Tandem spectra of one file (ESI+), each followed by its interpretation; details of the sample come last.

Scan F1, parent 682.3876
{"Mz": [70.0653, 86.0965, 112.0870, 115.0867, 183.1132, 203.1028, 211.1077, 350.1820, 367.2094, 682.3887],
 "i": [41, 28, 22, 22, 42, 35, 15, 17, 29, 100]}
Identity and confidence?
Ion C30H52N9O9+, likely [M+H]+ of C30H51N9O9; structure open. Likely class: Polypeptides. RT 7.8 min. Collision energy 32.
Possible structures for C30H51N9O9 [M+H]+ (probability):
- CCC(C)C(NC(=O)C(CCCNC(=N)N)NC(=O)C(NC(=O)C1CCC(=O)N1)C(C)C)C(=O)N1CCCC1C(=O)NC(CO)C(=O)O (in silico) (13%)
- not listed (87%)

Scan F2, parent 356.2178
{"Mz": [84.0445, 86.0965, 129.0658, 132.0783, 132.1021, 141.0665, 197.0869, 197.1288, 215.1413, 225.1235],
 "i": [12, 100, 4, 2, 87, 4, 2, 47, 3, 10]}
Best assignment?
Composition C17H30N3O5+; not identified further. RT 7.3 min. Collision energy 32.

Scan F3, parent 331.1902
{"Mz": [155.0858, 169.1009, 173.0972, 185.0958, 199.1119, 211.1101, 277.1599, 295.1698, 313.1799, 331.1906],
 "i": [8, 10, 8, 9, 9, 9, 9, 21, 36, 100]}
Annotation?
Main product ions: 313.1799 C20H25O3+, 295.1698 C20H23O2+, 169.1009 C13H13+. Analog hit: prostaglandin J2 | CCCCCC(O)C=CC1=C(C=CCCCCC(=O)O)CCC1=O | [M+H-H2O]+ | delta +13.9793 | +O -H2. Ion formula C20H27O4+. The formula is firmer than the structure. RT 8.1 min. Collision energy 32.

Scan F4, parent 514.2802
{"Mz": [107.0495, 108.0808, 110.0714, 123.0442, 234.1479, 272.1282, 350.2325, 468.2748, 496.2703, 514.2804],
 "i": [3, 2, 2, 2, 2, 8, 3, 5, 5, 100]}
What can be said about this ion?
Composition C29H40NO7+; not identified further. RT 8.2 min. Collision energy 32.

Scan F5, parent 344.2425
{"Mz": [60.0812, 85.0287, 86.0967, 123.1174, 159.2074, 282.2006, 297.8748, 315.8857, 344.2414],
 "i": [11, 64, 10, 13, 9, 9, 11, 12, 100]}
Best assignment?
Fragments are those of a acylcarnitine. Mass fits CAR 11:1;O, C18H33NO5, as [M+H]+. The places of the oxygens and of any double bond are not determined. RT 8.2 min. Collision energy 32.

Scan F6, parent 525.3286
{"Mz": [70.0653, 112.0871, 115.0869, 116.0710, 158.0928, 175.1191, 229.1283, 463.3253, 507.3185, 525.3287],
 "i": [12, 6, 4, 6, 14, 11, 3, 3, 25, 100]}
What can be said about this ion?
Ion C26H45N4O7+, likely [M+H]+ of C26H44N4O7; structure open. RT 7.4 min. Collision energy 32.

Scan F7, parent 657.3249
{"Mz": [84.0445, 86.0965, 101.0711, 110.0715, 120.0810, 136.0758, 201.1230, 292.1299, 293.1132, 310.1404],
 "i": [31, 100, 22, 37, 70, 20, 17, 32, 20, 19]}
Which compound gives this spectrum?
Ion C32H45N6O9+, likely [M+H]+ of C32H44N6O9; structure open. Likely class: Carboxylic acids and derivatives. RT 7.8 min. Collision energy 32.
Possible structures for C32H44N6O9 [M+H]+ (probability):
- CCC(C)C(NC(=O)C(CO)NC(=O)C(N)Cc1ccccc1)C(=O)NC(CCC(N)=O)C(=O)NC(Cc1ccc(O)cc1)C(=O)O (in silico) (18%)
- not listed (82%)

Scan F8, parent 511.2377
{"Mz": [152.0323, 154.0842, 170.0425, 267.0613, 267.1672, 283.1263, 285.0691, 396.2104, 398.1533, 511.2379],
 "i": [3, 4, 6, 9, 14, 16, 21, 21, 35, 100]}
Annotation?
Peaks explained: 398.1533 C15H25N3NaO8+, 396.2104 C17H31N3NaO6+. Ion C21H36N4NaO9+, likely [M+Na]+ of C21H36N4O9; structure open. Likely class: Polypeptides. RT 7.7 min. Collision energy 32.

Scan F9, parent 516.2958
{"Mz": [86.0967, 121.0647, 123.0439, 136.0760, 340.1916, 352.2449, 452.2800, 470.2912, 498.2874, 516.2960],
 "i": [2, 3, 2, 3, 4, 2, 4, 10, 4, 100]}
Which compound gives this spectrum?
Ion C29H42NO7+, likely [M+H]+ of C29H41NO7; structure open. RT 8.2 min. Collision energy 32.

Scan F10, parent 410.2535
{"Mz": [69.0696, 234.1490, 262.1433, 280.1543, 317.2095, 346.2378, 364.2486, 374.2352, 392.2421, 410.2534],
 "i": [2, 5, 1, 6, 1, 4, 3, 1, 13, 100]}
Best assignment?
Main product ions: 392.2421 C22H34NO5+, 280.1543 C15H22NO4+. Ion C22H36NO6+, likely [M+H]+ of C22H35NO6; structure open. RT 7.5 min. Collision energy 32.

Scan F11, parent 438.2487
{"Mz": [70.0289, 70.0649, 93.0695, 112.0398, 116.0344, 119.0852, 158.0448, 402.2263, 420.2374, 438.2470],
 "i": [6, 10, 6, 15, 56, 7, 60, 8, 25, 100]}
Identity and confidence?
Tentative composition C23H36NO7+. RT 8.3 min. Collision energy 32.

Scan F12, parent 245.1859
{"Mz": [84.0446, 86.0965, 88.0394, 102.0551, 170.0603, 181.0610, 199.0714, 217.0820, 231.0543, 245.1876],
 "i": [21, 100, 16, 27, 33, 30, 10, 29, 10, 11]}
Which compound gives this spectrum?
Composition C12H25N2O3+; not identified further. Likely class: Carboxylic acids and derivatives. RT 7.7 min. Collision energy 32.
Possible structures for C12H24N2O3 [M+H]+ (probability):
- Leucylleucine, CC(C)CC(N)C(=O)NC(CC(C)C)C(=O)O (10%)
- H-Leu-Ile-OH, CCC(C)C(NC(=O)C(N)CC(C)C)C(=O)O (7%)
- not listed (83%)

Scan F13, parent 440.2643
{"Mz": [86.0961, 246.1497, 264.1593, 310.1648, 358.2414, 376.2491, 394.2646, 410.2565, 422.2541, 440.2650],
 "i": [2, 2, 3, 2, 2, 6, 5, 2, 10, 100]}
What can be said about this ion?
Assigned ions: 422.2541 C23H36NO6+, 376.2491 C22H34NO4+, 264.1593 C15H22NO3+. Composition C23H38NO7+; not identified further. RT 7.3 min. Collision energy 32.

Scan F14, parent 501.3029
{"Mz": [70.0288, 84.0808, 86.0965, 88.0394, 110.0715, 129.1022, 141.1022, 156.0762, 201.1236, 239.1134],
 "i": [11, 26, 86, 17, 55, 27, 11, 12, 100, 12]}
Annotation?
Ion C22H41N6O7+, likely [M+H]+ of C22H40N6O7; structure open. RT 7.2 min. Collision energy 32.

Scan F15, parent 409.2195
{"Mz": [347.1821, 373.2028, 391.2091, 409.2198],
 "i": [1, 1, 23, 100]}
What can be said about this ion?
Ion C20H34NaO7+, likely [M+Na]+ of C20H34O7; structure open. RT 7.5 min. Collision energy 32.
Possible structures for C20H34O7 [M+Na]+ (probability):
- Rhodojaponin VI, CC1(O)CC23CC(O)C4(O)C(C(O)C(O)C4(C)C)C(C)(O)C2CCC1C3O (12%)
- CC(O)CCCC(O)C=CC1C(O)CC(O)C1CC(=O)CCCCC(=O)O (11%)
- Kalmitoxin I, CC1(O)CC23C(O)C1CCC2C(C)(O)C1CC(O)C(C)(C)C1(O)C(O)C3O (5%)
- not listed (72%)

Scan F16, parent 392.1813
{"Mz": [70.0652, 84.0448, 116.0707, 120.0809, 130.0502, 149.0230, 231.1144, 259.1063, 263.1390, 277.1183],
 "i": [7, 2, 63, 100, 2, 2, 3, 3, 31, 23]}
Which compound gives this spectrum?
Ion C19H26N3O6+, likely [M+H]+ of C19H25N3O6; structure open. Likely class: Carboxylic acids and derivatives. RT 7.4 min. Collision energy 32.
Possible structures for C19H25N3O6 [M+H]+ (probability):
- NC(CCC(=O)NC(Cc1ccccc1)C(=O)N1CCCC1C(=O)O)C(=O)O (in silico) (20%)
- not listed (80%)

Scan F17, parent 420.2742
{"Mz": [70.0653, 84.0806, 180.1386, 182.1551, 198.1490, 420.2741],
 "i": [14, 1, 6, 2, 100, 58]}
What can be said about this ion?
Tentative composition C24H38NO5+. RT 7.9 min. Collision energy 32.

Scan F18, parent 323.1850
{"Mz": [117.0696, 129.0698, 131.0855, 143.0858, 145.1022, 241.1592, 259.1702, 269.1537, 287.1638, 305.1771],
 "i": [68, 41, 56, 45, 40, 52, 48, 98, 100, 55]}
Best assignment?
Fragments: 287.1638 C18H23O3+, 269.1537 C18H21O2+. Composition C18H27O5+; not identified further. RT 8.1 min. Collision energy 32.

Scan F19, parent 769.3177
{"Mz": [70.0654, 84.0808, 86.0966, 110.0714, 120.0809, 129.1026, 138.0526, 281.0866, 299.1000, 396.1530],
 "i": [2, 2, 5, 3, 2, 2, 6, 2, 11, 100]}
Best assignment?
Ion C38H46N6NaO10+, likely [2M+Na]+ of C19H23N3O5; structure open. Another ion of the same compound would help confirm this. RT 8.3 min. Collision energy 32.

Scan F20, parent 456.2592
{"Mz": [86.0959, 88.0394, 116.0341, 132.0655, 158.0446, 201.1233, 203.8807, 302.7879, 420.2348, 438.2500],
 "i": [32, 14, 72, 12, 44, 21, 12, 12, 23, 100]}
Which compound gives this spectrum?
Composition C23H38NO8+; not identified further. RT 8.3 min. Collision energy 32.

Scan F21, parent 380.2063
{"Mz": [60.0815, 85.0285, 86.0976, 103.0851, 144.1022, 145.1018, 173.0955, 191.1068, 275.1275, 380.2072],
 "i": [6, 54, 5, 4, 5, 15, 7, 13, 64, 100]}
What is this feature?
Composition C20H30NO6+; not identified further. Likely class: Fatty Acyls. RT 8.2 min. Collision energy 32.

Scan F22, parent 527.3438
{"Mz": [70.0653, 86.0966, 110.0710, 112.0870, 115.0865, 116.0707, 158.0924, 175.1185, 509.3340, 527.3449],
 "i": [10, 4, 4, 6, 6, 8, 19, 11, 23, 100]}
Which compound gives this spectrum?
Ion C26H47N4O7+, likely [M+H]+ of C26H46N4O7; structure open. RT 7.8 min. Collision energy 32.

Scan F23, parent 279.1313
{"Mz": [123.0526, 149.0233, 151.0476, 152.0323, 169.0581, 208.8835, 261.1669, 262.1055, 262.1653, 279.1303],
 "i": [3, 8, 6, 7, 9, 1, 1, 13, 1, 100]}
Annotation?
Fragments: 262.1055 C12H17NNaO4+, 169.0581 C5H10N2NaO3+, 149.0233 C8H5O3+. Ion C12H20N2NaO4+, likely [M+Na]+ of C12H20N2O4; structure open. Likely class: Carboxylic acids and derivatives. RT 7.6 min. Collision energy 32.
Possible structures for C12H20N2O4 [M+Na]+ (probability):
- 5-amino-2-(hept-2-enoylamino)-5-oxopentanoic acid, CCCCC=CC(=O)NC(CCC(N)=O)C(=O)O (in silico) (8%)
- N(2)-[(2E)-3-methylhex-2-enoyl]-glutamine, CCCC(C)=CC(=O)NC(CCC(N)=O)C(=O)O (6%)
- not listed (86%)

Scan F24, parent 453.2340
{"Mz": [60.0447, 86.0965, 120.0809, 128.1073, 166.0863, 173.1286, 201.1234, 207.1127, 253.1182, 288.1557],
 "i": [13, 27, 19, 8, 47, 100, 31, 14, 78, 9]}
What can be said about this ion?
Ion C21H33N4O7+, likely [M+H]+ of C21H32N4O7; structure open. Likely class: Polypeptides. RT 8.0 min. Collision energy 32.
Possible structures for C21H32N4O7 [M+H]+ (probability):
- CCC(C)C(NC(=O)C(N)CO)C(=O)NC(CO)C(=O)NC(Cc1ccccc1)C(=O)O (in silico) (15%)
- CC(C)CC(NC(=O)C(N)CO)C(=O)NC(CO)C(=O)NC(Cc1ccccc1)C(=O)O (in silico) (3%)
- not listed (82%)

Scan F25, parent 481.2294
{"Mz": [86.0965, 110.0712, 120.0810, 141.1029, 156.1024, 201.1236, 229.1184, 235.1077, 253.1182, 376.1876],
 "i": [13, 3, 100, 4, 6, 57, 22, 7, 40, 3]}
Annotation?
Peaks explained: 253.1182 C12H17N2O4+, 229.1184 C10H17N2O4+, 201.1236 C9H17N2O3+, 120.0810 C8H10N+. Ion C22H33N4O8+, likely [M+H]+ of C22H32N4O8; structure open. Likely class: Polypeptides. RT 7.4 min. Collision energy 32.

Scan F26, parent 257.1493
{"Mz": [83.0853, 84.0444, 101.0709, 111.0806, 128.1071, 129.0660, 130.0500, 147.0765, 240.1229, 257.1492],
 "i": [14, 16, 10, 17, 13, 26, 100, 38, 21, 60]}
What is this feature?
Ion C12H21N2O4+, likely [M+H]+ of C12H20N2O4; structure open. Likely class: Carboxylic acids and derivatives. RT 7.6 min. Collision energy 32.
Possible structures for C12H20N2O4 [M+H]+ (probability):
- N(2)-[(2E)-3-methylhex-2-enoyl]-glutamine, CCCC(C)=CC(=O)NC(CCC(N)=O)C(=O)O (17%)
- 5-amino-2-(hept-2-enoylamino)-5-oxopentanoic acid, CCCCC=CC(=O)NC(CCC(N)=O)C(=O)O (in silico) (6%)
- not listed (77%)

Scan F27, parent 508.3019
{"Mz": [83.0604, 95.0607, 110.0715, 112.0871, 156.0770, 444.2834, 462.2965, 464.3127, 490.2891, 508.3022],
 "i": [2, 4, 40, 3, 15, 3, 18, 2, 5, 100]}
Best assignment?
Tentative composition C26H42N3O7+. RT 7.4 min. Collision energy 32.

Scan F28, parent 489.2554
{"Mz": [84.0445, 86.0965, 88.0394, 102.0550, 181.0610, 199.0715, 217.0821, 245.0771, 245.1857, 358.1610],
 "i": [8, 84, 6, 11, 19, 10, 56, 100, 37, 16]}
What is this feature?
Ion C21H37N4O9+, likely [M+H]+ of C21H36N4O9; structure open. Likely class: Polypeptides. RT 7.7 min. Collision energy 32.

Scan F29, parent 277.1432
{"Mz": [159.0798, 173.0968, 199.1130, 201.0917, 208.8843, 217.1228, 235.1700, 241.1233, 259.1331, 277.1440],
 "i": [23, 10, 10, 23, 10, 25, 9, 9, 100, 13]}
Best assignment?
Composition C16H21O4+; not identified further. RT 8.0 min. Collision energy 32.

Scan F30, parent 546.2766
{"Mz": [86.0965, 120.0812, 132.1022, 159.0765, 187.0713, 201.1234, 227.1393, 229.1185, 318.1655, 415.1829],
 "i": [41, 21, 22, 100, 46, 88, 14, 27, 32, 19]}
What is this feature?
Ion C23H40N5O10+, likely [M+H]+ of C23H39N5O10; structure open. RT 7.7 min. Collision energy 32.

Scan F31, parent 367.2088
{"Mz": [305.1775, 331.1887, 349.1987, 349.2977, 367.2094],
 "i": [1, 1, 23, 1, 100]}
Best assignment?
Ion C18H32NaO6+, likely [M+Na]+ of C18H32O6; structure open. RT 7.5 min. Collision energy 32.

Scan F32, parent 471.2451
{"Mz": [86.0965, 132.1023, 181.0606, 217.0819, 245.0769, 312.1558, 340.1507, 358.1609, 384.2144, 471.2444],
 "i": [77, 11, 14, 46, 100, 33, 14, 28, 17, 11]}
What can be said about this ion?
Fragment formulas: 245.0769 C9H13N2O6+, 86.0965 C5H12N+. Composition C21H35N4O8+; not identified further. RT 7.7 min. Collision energy 32.

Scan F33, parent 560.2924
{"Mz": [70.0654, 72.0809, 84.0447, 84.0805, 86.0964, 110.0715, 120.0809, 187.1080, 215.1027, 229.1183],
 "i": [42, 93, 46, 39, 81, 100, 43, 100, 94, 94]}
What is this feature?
Fragment formulas: 229.1183 C10H17N2O4+, 215.1027 C9H15N2O4+, 187.1080 C8H15N2O3+, 110.0715 C5H8N3+, 86.0964 C5H12N+, 72.0809 C4H10N+. Ion C24H42N5O10+, likely [M+H]+ of C24H41N5O10; structure open. RT 7.4 min. Collision energy 32.

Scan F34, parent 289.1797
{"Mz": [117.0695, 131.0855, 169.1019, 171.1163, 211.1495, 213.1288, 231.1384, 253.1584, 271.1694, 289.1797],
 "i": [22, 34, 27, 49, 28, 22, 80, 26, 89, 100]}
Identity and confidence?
Composition C18H25O3+; not identified further. RT 7.4 min. Collision energy 32.

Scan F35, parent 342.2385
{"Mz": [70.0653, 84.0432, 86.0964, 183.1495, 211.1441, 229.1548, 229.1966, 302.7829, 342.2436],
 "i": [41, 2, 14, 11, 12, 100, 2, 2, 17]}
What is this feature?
Characteristic ions: 70.0653 pyrrolinium (proline/pyrrolidine immonium). C17H31N3O4, seen as [M+H]+. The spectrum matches diprotin A, CCC(C)C(N)C(=O)N1CCCC1C(=O)NC(C(=O)O)C(C)CC (MSI level 2). Stereochemistry is not determined. Class: Organic acids and derivatives / Carboxylic acids and derivatives. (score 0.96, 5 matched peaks). RT 7.3 min. Collision energy 32.

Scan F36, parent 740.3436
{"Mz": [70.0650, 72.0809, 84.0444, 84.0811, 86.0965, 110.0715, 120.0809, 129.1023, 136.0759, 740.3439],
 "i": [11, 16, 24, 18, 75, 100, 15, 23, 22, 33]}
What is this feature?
Ion C30H51N7NaO13+, likely [M+Na]+ of C30H51N7O13; structure open. Likely class: Carboxylic acids and derivatives. Another ion of the same compound would help confirm this. RT 7.6 min. Collision energy 32.

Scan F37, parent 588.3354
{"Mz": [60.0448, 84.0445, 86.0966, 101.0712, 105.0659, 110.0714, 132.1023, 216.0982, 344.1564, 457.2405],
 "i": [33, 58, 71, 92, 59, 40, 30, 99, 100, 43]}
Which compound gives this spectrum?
Ion C25H46N7O9+, likely [M+H]+ of C25H45N7O9; structure open. Likely class: Carboxylic acids and derivatives. RT 7.3 min. Collision energy 32.

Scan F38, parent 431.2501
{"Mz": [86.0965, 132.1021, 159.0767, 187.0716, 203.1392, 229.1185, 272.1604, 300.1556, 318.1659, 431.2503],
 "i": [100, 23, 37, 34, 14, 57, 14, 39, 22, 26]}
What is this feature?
Fragments: 300.1556 C13H22N3O5+, 229.1185 C10H17N2O4+, 86.0965 C5H12N+. Ion C19H35N4O7+, likely [M+H]+ of C19H34N4O7; structure open. RT 7.3 min. Collision energy 32.

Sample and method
Organism: Homo sapiens
Instrument: Thermo Q Exactive HF-X Orbitrap
Birth outcome: Live birth
Material: seminal plasma
Clinical group: low semen quality
Sample: seminal quality: LSQ
Study: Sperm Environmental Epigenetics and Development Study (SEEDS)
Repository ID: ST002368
